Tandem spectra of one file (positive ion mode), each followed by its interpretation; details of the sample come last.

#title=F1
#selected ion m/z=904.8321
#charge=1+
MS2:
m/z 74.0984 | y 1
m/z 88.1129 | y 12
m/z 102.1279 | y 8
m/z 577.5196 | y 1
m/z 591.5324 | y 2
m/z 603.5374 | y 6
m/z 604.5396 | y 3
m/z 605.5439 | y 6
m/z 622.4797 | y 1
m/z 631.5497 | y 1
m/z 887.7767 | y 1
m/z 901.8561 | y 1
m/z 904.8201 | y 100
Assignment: The ion is C57H110NO6+. Likely class: Glycerolipids. Retention time: 610 s.

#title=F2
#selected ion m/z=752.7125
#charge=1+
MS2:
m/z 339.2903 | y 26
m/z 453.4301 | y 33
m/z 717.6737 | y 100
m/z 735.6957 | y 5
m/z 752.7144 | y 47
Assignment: Level 3: DG 18:1_26:0 | C47H90O5 | [M+NH4]+. Retention time: 599 s.

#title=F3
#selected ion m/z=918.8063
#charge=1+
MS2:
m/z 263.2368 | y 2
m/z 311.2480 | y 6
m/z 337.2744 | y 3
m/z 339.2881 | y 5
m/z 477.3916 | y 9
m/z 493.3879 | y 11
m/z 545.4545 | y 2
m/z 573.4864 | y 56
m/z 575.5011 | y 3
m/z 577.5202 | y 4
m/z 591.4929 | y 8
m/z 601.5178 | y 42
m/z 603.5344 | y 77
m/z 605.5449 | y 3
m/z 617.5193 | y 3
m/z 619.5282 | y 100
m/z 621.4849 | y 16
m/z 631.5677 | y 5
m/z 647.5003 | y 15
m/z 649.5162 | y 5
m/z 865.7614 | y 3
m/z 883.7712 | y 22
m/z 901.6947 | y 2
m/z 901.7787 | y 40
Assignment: The ion is C57H108NO7+. Retention time: 593 s.

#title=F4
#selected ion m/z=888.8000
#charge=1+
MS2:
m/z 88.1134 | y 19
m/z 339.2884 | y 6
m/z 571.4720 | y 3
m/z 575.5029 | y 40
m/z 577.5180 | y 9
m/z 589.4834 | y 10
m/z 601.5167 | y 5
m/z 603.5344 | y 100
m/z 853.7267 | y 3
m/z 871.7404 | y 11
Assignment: Best ion formula, uncertain: C56H106NO6+. Retention time: 595 s.

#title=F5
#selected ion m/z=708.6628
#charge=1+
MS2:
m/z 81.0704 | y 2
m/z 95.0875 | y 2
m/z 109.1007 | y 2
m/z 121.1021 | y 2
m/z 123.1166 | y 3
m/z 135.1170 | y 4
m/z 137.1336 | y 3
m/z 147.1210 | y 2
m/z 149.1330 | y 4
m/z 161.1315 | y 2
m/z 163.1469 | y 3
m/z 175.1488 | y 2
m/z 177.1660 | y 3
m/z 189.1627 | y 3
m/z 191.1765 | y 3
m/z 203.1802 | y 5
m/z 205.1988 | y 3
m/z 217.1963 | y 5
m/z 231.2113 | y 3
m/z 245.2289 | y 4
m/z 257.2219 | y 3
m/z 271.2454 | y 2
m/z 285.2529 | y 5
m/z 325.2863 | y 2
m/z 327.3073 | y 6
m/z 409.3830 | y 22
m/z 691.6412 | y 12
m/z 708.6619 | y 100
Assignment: Likely formula C48H82O2 ([M+NH4]+, ion C48H86NO2+). Retention time: 611 s.

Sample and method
Sample origin: Homo sapiens
Sample metadata: genotype: TM6SF2 knockdown (shRNA); dose: 200 µM oleate for 24 h; treatment: BSA-oleate; material: HuH-7_Lok liver cell line cells; strain: HuH-7_Lok; medium: delipidated serum DMEM
Title: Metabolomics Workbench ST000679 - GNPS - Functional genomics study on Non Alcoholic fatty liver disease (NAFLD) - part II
